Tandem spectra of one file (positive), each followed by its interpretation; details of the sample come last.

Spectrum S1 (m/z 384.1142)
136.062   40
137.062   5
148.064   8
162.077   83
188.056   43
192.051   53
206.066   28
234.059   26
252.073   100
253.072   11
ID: The precursor loses C5H8O4 (an anhydropentose) to 252.073. Level 2: S-N6-succinyladenosine | C14H17N5O8 | [M+H]+ | O=C(O)CC(Nc1ncnc2c1ncn2C1OC(CO)C(O)C1O)C(=O)O. Observed at 2.4 min.

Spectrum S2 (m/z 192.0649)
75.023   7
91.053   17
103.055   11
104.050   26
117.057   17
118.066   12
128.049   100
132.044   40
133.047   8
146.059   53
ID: The precursor loses CH2O2 (formic acid (or H2O + CO)) to 146.059, C2H4O2 (acetic acid) to 132.044. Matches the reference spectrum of (2-oxo-2,3-dihydro-1H-indol-3-yl)acetic acid. Formula C10H9NO3, ion [M+H]+, structure C1(CC(=O)O)C(O)=Nc2ccccc21. Could also be 2-oxo-1,2,3,4-tetrahydroquinoline-4-carboxylic acid (O=C1CC(C(=O)O)c2ccccc2N1). Observed at 3.2 min.

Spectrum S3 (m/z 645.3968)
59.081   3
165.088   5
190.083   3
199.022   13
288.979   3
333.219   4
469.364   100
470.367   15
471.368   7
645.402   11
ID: Main product ions: 469.364 C29H50NaO3+, 199.022 C6H8NaO6+. C35H58NaO9+; most likely C35H58O9 as [M+Na]+. No structure assigned. Observed at 7.5 min.

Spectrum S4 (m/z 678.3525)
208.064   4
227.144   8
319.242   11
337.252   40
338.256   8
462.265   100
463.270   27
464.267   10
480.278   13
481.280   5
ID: Fragments: 464.267 C22H42NO7S+, 337.252 C24H33O+, 319.242 C24H31+. C32H56NO12S+; most likely C32H55NO12S as [M+H]+. No structure assigned. Class: Steroids and steroid derivatives. Observed at 4.3 min.
Possible structures for C32H55NO12S [M+H]+ (probability): CC(CCC(=O)NCCS(=O)(=O)O)C1CCC2C3C(O)CC4CC(OC5OC(CO)C(O)C(O)C5O)CCC4(C)C3CC(O)C12C, p=43%; other, p=57%

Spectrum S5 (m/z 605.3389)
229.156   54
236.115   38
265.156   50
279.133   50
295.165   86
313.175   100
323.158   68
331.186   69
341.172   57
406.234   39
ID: Fragment formulas: 331.186 C15H27N2O6+, 313.175 C15H25N2O5+, 295.165 C15H23N2O4+, 279.133 C14H19N2O4+. C27H49N4O11+; most likely C27H48N4O11 as [M+H]+. No structure assigned. Class: Carboxylic acids and derivatives. Observed at 3.5 min.

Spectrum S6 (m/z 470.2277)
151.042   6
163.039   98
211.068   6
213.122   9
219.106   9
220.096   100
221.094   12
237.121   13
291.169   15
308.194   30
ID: Main product ions: 291.169 C16H23N2O3+, 220.096 C12H14NO3+, 163.039 C9H7O3+. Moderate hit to Di-caffeoyl-spermidine, O=C(C=Cc1ccc(O)c(O)c1)NCCCCNCCCNC(=O)C=Cc1ccc(O)c(O)c1; C25H31N3O6 as [M+H]+. The formula is firmer than the structure. Observed at 3.4 min.

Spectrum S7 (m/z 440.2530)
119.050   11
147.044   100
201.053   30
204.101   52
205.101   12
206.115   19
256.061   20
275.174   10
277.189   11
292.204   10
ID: Fragments: 205.101 C16H13+, 204.101 C12H14NO2+, 147.044 C9H7O2+. C25H34N3O4+; most likely C25H33N3O4 as [M+H]+. No structure assigned. Observed at 3.7 min.
Possible structures for C25H33N3O4 [M+H]+ (probability): O=C(C=Cc1ccc(O)cc1)NCCCNCCCCNC(=O)CCc1ccc(O)cc1 (in silico), p=9%; NCCCCN(CCCNC(=O)C=Cc1ccc(O)cc1)C(=O)CCc1ccc(O)cc1 (in silico), p=3%; other, p=88%

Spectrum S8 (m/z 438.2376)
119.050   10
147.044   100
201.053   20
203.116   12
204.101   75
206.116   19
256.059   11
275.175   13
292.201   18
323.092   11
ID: The precursor loses C9H6O2 (a coumaroyl unit) to 292.201. Diagnostic: 147.044 coumaroyl acylium. C25H31N3O4, [M+H]+: Dicoumaroyl Spermidine or an isomer (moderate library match). O=C(C=Cc1ccc(O)cc1)NCCCCNCCCNC(=O)C=Cc1ccc(O)cc1. Observed at 3.7 min.

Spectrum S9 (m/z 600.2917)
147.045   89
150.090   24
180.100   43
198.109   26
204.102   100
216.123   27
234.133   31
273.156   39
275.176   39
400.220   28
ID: Fragments: 275.176 C16H23N2O2+, 234.133 C10H20NO5+, 216.123 C10H18NO4+, 204.102 C12H14NO2+, 198.109 C5H16N3O5+, 147.045 C9H7O2+. C31H42N3O9+; most likely C31H41N3O9 as [M+H]+. No structure assigned. Observed at 3.7 min.
Possible structures for C31H41N3O9 [M+H]+ (probability): O=C(C=Cc1ccc(O)cc1)NCCCN(CCCCNCC(=O)C(O)C(O)C(O)CO)C(=O)C=Cc1ccc(O)cc1 (in silico), p=15%; other, p=85%

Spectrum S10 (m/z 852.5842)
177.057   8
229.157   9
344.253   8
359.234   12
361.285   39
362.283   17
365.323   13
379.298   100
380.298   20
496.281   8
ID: Unknown. Observed at 5.3 min.

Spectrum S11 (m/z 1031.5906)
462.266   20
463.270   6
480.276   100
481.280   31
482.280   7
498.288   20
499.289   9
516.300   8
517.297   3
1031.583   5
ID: The ion is C52H91N2O14S2+. Class: Steroids and steroid derivatives. Observed at 4.2 min.
Possible structures for C26H45NO7S [2M+H]+ (probability): taurohyocholic acid, CC(CCC(=O)NCCS(=O)(=O)O)C1CCC2C3C(O)C(O)C4CC(O)CCC4(C)C3CCC12C, p=30%; other, p=70%

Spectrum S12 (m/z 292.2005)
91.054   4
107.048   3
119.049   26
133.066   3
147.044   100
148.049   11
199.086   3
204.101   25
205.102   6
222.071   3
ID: Peaks explained: 204.101 C12H14NO2+, 147.044 C9H7O2+, 119.049 C8H7O+. C16H26N3O2+; most likely C16H25N3O2 as [M+H]+. No structure assigned. Observed at 3.8 min.
Possible structures for C16H25N3O2 [M+H]+ (probability): p-Coumaroyl spermidine, NCCCNCCCCNC(=O)C=Cc1ccc(O)cc1, p=18%; NCCCCNCCCNC(=O)C=Cc1ccc(O)cc1 (in silico), p=16%; other, p=66%

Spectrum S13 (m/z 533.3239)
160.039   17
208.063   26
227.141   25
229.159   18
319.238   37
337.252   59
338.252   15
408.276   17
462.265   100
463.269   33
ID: Fragments: 462.265 C26H40NO4S+, 408.276 C20H42NO5S+, 319.238 C19H31N2O2+, 229.159 C16H21O+, 208.063 C7H14NO4S+, 160.039 C9H6NO2+. Taurocholic acid, CC(CCC(=O)NCCS(=O)(=O)O)C1CCC2C3C(O)CC4CC(O)CCC4(C)C3CC(O)C12C or a close isomer (C26H45NO7S, [M+NH4]+). Class: Steroids and steroid derivatives. Observed at 4.5 min.
Possible structures for C26H45NO7S [M+NH4]+ (probability): Taurocholic acid, CC(CCC(=O)NCCS(=O)(=O)O)C1CCC2C3C(O)CC4CC(O)CCC4(C)C3CC(O)C12C, p=48%; CC(CCC(=O)NCCS(=O)(=O)O)C1CCC2C3(O)CCC4CC(O)CCC4(C)C3CC(O)C12C, p=12%; other, p=40%

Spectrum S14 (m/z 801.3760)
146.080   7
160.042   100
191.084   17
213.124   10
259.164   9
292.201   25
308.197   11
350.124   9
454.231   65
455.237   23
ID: Not annotated. Observed at 3.6 min.

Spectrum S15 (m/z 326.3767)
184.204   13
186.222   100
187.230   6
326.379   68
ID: Didecyl-dimethylammonium, CCCCCCCCCC[N+](C)(C)CCCCCCCCCC or a close isomer (C22H48N, [M]+). Class: Organonitrogen compounds. Observed at 11.0 min.
Possible structures for C22H48N [M]+ (probability): Didecyl-dimethylammonium, CCCCCCCCCC[N+](C)(C)CCCCCCCCCC, p=96%; other, p=4%

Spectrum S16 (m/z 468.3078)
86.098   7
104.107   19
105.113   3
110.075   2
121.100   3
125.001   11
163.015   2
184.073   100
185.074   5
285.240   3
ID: Fragments: 184.073 C5H15NO4P+, 104.107 C5H14NO+. Fragments are those of a lysophosphatidylcholine. Mass fits LPC 14:0, C22H46NO7P, as [M+H]+. Observed at 6.1 min.

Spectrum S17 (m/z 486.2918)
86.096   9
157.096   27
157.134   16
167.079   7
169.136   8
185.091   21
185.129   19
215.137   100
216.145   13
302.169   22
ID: C22H40N5O7+; most likely C22H39N5O7 as [M+H]+. No structure assigned. Class: Polypeptides. Observed at 3.1 min.
Possible structures for C22H39N5O7 [M+H]+ (probability): CC(C)CC(N)C(=O)NC(C)C(=O)NC(CO)C(=O)N1CCCC1C(=O)NC(C(=O)O)C(C)C (in silico), p=9%; CC(C)CC(NC(=O)C(C)N)C(=O)NC(CO)C(=O)N1CCCC1C(=O)NC(C(=O)O)C(C)C (in silico), p=3%; other, p=88%

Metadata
Sample origin: Mus musculus
MS platform: maXis
Preparation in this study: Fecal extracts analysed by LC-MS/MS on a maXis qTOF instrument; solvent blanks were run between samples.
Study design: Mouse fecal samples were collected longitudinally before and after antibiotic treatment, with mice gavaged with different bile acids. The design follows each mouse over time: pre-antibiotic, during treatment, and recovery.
Sample metadata: method: maXis qTOF, LC-MS/MS; treatment: antibiotics (ampicillin, vancomycin, neomycin, metronidazole) and bile acid gavage; time: week 1; material: feces
Data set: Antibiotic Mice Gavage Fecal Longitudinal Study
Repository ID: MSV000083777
